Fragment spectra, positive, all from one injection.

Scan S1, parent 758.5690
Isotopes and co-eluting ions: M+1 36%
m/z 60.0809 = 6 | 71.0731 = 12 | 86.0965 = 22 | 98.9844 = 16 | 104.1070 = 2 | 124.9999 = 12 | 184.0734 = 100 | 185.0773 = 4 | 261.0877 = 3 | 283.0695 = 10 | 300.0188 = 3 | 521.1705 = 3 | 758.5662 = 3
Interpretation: [M+H]+ of PC 34:2, C42H80NO8P (rule-based lipid annotation). RT = 588 s Energy setting: 53.
Peaks: m/z 60.0809 C3H10N+; m/z 86.0965 C5H12N+; m/z 98.9844 H4O4P+; m/z 124.9999 C2H6O4P+; m/z 184.0734 C5H15NO4P+; m/z 758.5662 C42H81NO8P+ precursor

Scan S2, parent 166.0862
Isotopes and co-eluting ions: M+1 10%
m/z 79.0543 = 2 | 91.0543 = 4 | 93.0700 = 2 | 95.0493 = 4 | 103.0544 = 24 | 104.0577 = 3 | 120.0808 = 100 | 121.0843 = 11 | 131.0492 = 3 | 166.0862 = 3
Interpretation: Level 2: Phenylalanine | C9H11NO2 | [M+H]+ | NC(Cc1ccccc1)C(=O)O. Class: Organic acids and derivatives / Carboxylic acids and derivatives. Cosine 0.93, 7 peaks. RT = 601 s Energy setting: 53.
Peaks: m/z 79.0543 C6H7+ (C3H5NO2 lost); m/z 91.0543 C7H7+ (C2H5NO2 lost); m/z 93.0700 C7H9+ (C2H3NO2 lost); m/z 103.0544 C8H7+ (CH5NO2 lost); m/z 120.0808 C8H10N+ (CH2O2 lost); m/z 131.0492 C9H7O+ (H2O + NH3 lost); m/z 166.0862 C9H12NO2+ precursor

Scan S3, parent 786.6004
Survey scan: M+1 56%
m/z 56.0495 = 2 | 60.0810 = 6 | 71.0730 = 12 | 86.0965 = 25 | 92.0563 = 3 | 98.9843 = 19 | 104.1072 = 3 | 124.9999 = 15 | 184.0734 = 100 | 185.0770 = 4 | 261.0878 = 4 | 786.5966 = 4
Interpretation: Lipid: PC 36:2 (C44H84NO8P, [M+H]+). Only the total of carbons and double bonds is known. RT = 600 s Energy setting: 53.
Peaks: m/z 60.0810 C3H10N+; m/z 86.0965 C5H12N+; m/z 98.9843 H4O4P+; m/z 124.9999 C2H6O4P+; m/z 184.0734 C5H15NO4P+; m/z 786.5966 C44H85NO8P+ precursor

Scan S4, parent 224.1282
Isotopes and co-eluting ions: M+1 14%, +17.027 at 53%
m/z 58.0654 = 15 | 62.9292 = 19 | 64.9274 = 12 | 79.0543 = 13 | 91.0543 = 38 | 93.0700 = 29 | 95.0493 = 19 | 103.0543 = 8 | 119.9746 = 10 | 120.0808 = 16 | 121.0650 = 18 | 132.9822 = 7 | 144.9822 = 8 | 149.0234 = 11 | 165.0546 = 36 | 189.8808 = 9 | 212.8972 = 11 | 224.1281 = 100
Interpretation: The ion is C12H18NO3+. RT = 598 s Energy setting: 53.
Peaks: m/z 58.0654 C3H8N+ (C9H10O3 lost); m/z 79.0543 C6H7+ (C6H11NO3 lost); m/z 91.0543 C7H7+ (C5H11NO3 lost); m/z 93.0700 C7H9+ (C5H9NO3 lost); m/z 95.0493 C6H7O+ (C6H11NO2 lost); m/z 103.0543 C8H7+ (C4H11NO3 lost); m/z 120.0808 C8H10N+ (C4H8O3 lost); m/z 121.0650 C8H9O+ (C4H9NO2 lost); m/z 165.0546 C9H9O3+ (C3H9N lost); m/z 224.1281 C12H18NO3+ precursor

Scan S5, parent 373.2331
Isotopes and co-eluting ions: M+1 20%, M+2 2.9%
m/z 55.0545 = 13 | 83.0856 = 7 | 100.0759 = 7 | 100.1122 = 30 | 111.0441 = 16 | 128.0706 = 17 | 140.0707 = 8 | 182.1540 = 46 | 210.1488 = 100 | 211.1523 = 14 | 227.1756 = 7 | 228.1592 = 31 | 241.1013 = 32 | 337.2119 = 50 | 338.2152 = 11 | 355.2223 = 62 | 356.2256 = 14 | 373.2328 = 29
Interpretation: The ion is C18H33N2O6+. RT = 598 s Energy setting: 53.
Peaks: m/z 55.0545 C4H7+; m/z 83.0856 C6H11+; m/z 100.0759 C5H10NO+; m/z 100.1122 C6H14N+; m/z 111.0441 C6H7O2+; m/z 128.0706 C6H10NO2+; m/z 140.0707 C7H10NO2+; m/z 182.1540 C11H20NO+ (C7H13NO5 lost); m/z 210.1488 C12H20NO2+ (C6H13NO4 lost); m/z 227.1756 C12H23N2O2+ (C6H10O4 lost); m/z 228.1592 C12H22NO3+ (C6H11NO3 lost); m/z 337.2119 C18H29N2O4+ (2 H2O lost); m/z 355.2223 C18H31N2O5+ (H2O lost); m/z 373.2328 C18H33N2O6+ precursor

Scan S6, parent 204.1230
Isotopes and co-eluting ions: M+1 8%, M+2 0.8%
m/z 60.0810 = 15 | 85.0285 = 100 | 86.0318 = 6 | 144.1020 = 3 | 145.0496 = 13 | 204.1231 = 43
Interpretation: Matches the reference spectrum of Acetylcarnitine. Formula C9H18NO4, ion [M]+, structure CC(=O)OC(CC(=O)O)C[N+](C)(C)C. Lipid shorthand: CAR 2:0. (Fatty Acyls). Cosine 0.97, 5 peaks. RT = 589 s Energy setting: 53.
Peaks: m/z 60.0810 C3H10N+ protonated trimethylamine; m/z 85.0285 C4H5O2+ acylcarnitine marker; m/z 144.1020 C7H14NO2+ (C2H4O2 lost); m/z 145.0496 C6H9O4+ from *CC(CC(=O)O)OC(C)=O; m/z 204.1231 C9H18NO4+ precursor

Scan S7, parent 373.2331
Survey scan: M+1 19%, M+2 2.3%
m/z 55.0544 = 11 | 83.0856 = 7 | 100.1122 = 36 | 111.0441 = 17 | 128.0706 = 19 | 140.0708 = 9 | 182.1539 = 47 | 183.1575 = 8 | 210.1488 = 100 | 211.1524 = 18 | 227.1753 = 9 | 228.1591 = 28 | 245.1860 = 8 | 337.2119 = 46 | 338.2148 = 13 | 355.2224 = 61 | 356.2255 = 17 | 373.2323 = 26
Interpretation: The ion is C18H33N2O6+. RT = 594 s Energy setting: 53.
Peaks: m/z 55.0544 C4H7+; m/z 83.0856 C6H11+; m/z 100.1122 C6H14N+; m/z 111.0441 C6H7O2+; m/z 128.0706 C6H10NO2+; m/z 140.0708 C7H10NO2+; m/z 182.1539 C11H20NO+ (C7H13NO5 lost); m/z 210.1488 C12H20NO2+ (C6H13NO4 lost); m/z 227.1753 C12H23N2O2+ (C6H10O4 lost); m/z 228.1591 C12H22NO3+ (C6H11NO3 lost); m/z 245.1860 C12H25N2O3+ (C6H8O3 lost); m/z 337.2119 C18H29N2O4+ (2 H2O lost); m/z 355.2224 C18H31N2O5+ (H2O lost); m/z 373.2323 C18H33N2O6+ precursor

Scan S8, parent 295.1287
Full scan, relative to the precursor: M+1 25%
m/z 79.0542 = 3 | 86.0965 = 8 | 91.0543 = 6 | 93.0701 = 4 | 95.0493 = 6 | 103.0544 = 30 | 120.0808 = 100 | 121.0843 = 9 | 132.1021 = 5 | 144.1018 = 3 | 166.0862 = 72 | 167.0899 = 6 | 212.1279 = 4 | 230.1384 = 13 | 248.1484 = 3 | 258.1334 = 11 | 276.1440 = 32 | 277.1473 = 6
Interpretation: Ion C14H19N2O5+, likely [M+H]+ of C14H18N2O5; structure open. Class: Carboxylic acids and derivatives. RT = 598 s Energy setting: 53.
Ranked candidates for C14H18N2O5 [M+H]+: Glutamylphenylalanine, NC(CCC(=O)NC(Cc1ccccc1)C(=O)O)C(=O)O: 0.30; something else: 0.70
Peaks: m/z 86.0965 C5H12N+; m/z 91.0543 C7H7+; m/z 95.0493 C6H7O+; m/z 103.0544 C8H7+ (C6H12N2O5 lost); m/z 120.0808 C8H10N+ (C6H9NO5 lost); m/z 132.1021 C6H14NO2+ (C8H5NO3 lost); m/z 166.0862 C9H12NO2+ (C5H7NO3 lost); m/z 212.1279 C11H18NO3+ (C3HNO2 lost)

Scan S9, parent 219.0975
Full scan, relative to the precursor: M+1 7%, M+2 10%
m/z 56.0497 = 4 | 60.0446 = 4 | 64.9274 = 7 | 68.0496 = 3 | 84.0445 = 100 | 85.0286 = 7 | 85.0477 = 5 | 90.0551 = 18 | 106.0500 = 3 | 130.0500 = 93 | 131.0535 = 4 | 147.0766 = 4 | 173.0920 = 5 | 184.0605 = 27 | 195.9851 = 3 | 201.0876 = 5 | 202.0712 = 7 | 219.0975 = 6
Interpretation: Ion C8H15N2O5+, likely [M+H]+ of C8H14N2O5; structure open. Class: Carboxylic acids and derivatives. RT = 585 s Energy setting: 53.
Ranked candidates for C8H14N2O5 [M+H]+: N-lactoylglutamine, CC(O)C(=O)NC(CCC(N)=O)C(=O)O: 0.49; something else: 0.51
Peaks: m/z 56.0497 C3H6N+ (C5H9NO5 lost); m/z 84.0445 C4H6NO+ (C4H9NO4 lost); m/z 85.0286 C4H5O2+ (C4H10N2O3 lost); m/z 90.0551 C3H8NO2+ (C5H7NO3 lost); m/z 130.0500 C5H8NO3+ (C3H7NO2 lost); m/z 147.0766 C5H11N2O3+ (C3H4O2 lost); m/z 173.0920 C7H13N2O3+ (CH2O2 lost); m/z 184.0605 C8H10NO4+ (H2O + NH3 lost); m/z 201.0876 C8H13N2O4+ (H2O lost); m/z 202.0712 C8H12NO5+ (NH3 lost); m/z 219.0975 C8H15N2O5+ precursor

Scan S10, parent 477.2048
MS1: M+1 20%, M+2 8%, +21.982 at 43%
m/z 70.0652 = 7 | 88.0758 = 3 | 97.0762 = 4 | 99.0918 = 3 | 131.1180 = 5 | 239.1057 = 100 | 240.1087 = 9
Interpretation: The ion is C16H37N4O8S2+. RT = 586 s Energy setting: 53.
Peaks: m/z 70.0652 C4H8N+; m/z 131.1180 C6H15N2O+

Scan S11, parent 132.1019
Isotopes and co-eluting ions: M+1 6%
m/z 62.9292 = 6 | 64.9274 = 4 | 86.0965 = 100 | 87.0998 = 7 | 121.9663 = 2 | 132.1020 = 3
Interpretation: Ion C6H14NO2+, likely [M+H]+ of C6H13NO2; structure open. RT = 593 s Energy setting: 53.
Ranked candidates for C6H13NO2 [M+H]+: Leucine, CC(C)CC(N)C(=O)O: 0.27; Isoleucine, CCC(C)C(N)C(=O)O: 0.13; something else: 0.60
Peaks: m/z 86.0965 C5H12N+ (CH2O2 lost); m/z 132.1020 C6H14NO2+ precursor

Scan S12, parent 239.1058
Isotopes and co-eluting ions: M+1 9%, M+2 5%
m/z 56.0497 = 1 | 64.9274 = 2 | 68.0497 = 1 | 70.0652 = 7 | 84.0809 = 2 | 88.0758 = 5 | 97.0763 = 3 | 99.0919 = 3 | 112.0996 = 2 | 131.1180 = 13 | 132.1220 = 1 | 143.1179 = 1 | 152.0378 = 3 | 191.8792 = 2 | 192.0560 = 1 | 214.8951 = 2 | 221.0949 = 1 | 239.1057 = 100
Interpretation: Level 3: C8H18N2O4S | [M+H]+ | 4-(2-Hydroxyethyl)-1-piperazineethanesulfonic acid or isomer | O=S(=O)(O)CCN1CCN(CCO)CC1. Compound class: Diazinanes. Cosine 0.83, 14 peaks. RT = 589 s Energy setting: 53.
Peaks: m/z 70.0652 C4H8N+ (C4H11NO4S lost); m/z 84.0809 C5H10N+ (C3H9NO4S lost); m/z 88.0758 C4H10NO+ (C4H9NO3S lost); m/z 97.0763 C5H9N2+ (C3H10O4S lost); m/z 99.0919 C5H11N2+ (C3H8O4S lost); m/z 131.1180 C6H15N2O+ (C2H4O3S lost); m/z 143.1179 C7H15N2O+ (CH4O3S lost); m/z 152.0378 C4H10NO3S+ (C4H9NO lost); m/z 221.0949 C8H17N2O3S+ (H2O lost); m/z 239.1057 C8H19N2O4S+ precursor

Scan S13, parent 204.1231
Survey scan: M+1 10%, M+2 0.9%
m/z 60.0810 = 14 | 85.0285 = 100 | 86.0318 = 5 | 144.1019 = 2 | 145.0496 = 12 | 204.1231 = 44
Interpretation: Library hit: Acetylcarnitine; C9H18NO4; [M]+; CC(=O)OC(CC(=O)O)C[N+](C)(C)C. Lipid shorthand: CAR 2:0. Compound class: Fatty Acyls. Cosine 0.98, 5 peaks. RT = 589 s Energy setting: 53.
Peaks: m/z 60.0810 C3H10N+ protonated trimethylamine; m/z 85.0285 C4H5O2+ acylcarnitine marker; m/z 144.1019 C7H14NO2+ (C2H4O2 lost); m/z 145.0496 C6H9O4+ from *CC(CC(=O)O)OC(C)=O; m/z 204.1231 C9H18NO4+ precursor

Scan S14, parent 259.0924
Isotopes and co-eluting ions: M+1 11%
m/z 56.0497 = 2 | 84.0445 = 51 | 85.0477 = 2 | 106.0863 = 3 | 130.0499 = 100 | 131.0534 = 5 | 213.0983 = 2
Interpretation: The ion is C10H15N2O6+. RT = 590 s Energy setting: 53.
Peaks: m/z 84.0445 C4H6NO+ (C6H9NO5 lost); m/z 130.0499 C5H8NO3+ (C5H7NO3 lost)

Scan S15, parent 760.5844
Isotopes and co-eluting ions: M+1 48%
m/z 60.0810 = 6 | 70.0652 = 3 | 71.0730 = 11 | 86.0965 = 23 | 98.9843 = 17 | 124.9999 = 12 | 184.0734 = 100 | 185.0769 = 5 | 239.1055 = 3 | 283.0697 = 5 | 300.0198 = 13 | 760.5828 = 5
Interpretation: phosphatidylcholine; PC 34:1; C42H82NO8P; [M+H]+. RT = 600 s Energy setting: 53.
Peaks: m/z 60.0810 C3H10N+; m/z 86.0965 C5H12N+; m/z 98.9843 H4O4P+; m/z 124.9999 C2H6O4P+; m/z 184.0734 C5H15NO4P+; m/z 760.5828 C42H83NO8P+ precursor

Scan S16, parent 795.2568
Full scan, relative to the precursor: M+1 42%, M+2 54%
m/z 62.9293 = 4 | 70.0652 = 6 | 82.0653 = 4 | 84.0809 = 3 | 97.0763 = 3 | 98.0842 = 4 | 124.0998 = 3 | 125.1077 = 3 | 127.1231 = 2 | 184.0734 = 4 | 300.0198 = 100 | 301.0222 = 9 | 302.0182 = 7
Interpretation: No confident match or formula. RT = 592 s Energy setting: 53.

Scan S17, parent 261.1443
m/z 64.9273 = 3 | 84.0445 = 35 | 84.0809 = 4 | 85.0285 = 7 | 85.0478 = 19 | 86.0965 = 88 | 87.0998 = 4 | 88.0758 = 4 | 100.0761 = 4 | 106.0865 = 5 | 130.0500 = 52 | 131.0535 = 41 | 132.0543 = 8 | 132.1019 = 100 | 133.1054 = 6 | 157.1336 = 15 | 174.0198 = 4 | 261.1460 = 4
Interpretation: Ion C11H21N2O5+, likely [M+H]+ of C11H20N2O5; structure open. Class: Carboxylic acids and derivatives. RT = 598 s Energy setting: 53.
Ranked candidates for C11H20N2O5 [M+H]+: gamma-Glutamylleucine, CC(C)CC(NC(=O)CCC(N)C(=O)O)C(=O)O: 0.22; gamma-Glu-Ile, CCC(C)C(NC(=O)CCC(N)C(=O)O)C(=O)O: 0.09; 2-[[(4S)-4-amino-4-carboxybutanoyl]amino]hexanoic acid, CCCCC(NC(=O)CCC(N)C(=O)O)C(=O)O: 0.05; Glu-Leu, CC(C)CC(NC(=O)C(N)CCC(=O)O)C(=O)O: 0.04; something else: 0.60
Peaks: m/z 84.0445 C4H6NO+ (C7H15NO4 lost); m/z 84.0809 C5H10N+ (C6H11NO5 lost); m/z 85.0285 C4H5O2+ (C7H16N2O3 lost); m/z 86.0965 C5H12N+ (C6H9NO5 lost); m/z 106.0865 C4H12NO2+ (C7H9NO3 lost); m/z 130.0500 C5H8NO3+ (C6H13NO2 lost); m/z 132.1019 C6H14NO2+ (C5H7NO3 lost); m/z 157.1336 C8H17N2O+ (C3H4O4 lost); m/z 261.1460 C11H21N2O5+ precursor

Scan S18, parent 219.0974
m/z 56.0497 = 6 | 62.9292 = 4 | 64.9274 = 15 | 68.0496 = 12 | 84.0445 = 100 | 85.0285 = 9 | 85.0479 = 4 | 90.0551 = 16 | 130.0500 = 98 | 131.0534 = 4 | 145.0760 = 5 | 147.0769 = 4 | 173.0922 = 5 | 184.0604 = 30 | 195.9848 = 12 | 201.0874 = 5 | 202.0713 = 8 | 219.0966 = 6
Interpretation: Ion C8H15N2O5+, likely [M+H]+ of C8H14N2O5; structure open. Class: Carboxylic acids and derivatives. RT = 598 s Energy setting: 53.
Ranked candidates for C8H14N2O5 [M+H]+: N-lactoylglutamine, CC(O)C(=O)NC(CCC(N)=O)C(=O)O: 0.49; something else: 0.51
Peaks: m/z 56.0497 C3H6N+ (C5H9NO5 lost); m/z 68.0496 C4H6N+ (C4H9NO5 lost); m/z 84.0445 C4H6NO+ (C4H9NO4 lost); m/z 85.0285 C4H5O2+ (C4H10N2O3 lost); m/z 90.0551 C3H8NO2+ (C5H7NO3 lost); m/z 130.0500 C5H8NO3+ (C3H7NO2 lost); m/z 147.0769 C5H11N2O3+ (C3H4O2 lost); m/z 173.0922 C7H13N2O3+ (CH2O2 lost); m/z 184.0604 C8H10NO4+ (H2O + NH3 lost); m/z 201.0874 C8H13N2O4+ (H2O lost); m/z 202.0713 C8H12NO5+ (NH3 lost); m/z 219.0966 C8H15N2O5+ precursor

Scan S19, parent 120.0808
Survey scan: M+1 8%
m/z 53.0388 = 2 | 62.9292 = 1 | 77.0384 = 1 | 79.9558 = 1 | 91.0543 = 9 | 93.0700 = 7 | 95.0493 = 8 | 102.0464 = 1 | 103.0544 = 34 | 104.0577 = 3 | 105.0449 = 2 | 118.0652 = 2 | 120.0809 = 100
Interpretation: The ion is C8H10N+. RT = 597 s Energy setting: 53.
Peaks: m/z 53.0388 C4H5+ (C4H5N lost); m/z 91.0543 C7H7+ (CH3N lost); m/z 93.0700 C7H9+ (HCN lost); m/z 103.0544 C8H7+ (NH3 lost); m/z 120.0809 C8H10N+ precursor

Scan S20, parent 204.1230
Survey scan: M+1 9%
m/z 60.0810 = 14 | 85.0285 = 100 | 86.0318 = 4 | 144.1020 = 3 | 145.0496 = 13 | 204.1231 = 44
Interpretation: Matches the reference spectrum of Acetylcarnitine. Formula C9H18NO4, ion [M]+, structure CC(=O)OC(CC(=O)O)C[N+](C)(C)C. Shorthand CAR 2:0. A positional isomer or stereoisomer could give the same spectrum. Belongs to Lipids and lipid-like molecules / Fatty Acyls. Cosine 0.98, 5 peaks. RT = 592 s Energy setting: 53.
Peaks: m/z 60.0810 C3H10N+ protonated trimethylamine; m/z 85.0285 C4H5O2+ acylcarnitine marker; m/z 144.1020 C7H14NO2+ (C2H4O2 lost); m/z 145.0496 C6H9O4+ from *CC(CC(=O)O)OC(C)=O; m/z 204.1231 C9H18NO4+ precursor

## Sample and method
Mass spectrometer: Thermo Q Exactive Orbitrap
This injection: method: MS/MS positive mode; run type: pooled QC; chromatography: HILIC; SeQuant ZIC-pHILIC (150 x 4.2 mm, 5 um); material: Cultured cells
Title: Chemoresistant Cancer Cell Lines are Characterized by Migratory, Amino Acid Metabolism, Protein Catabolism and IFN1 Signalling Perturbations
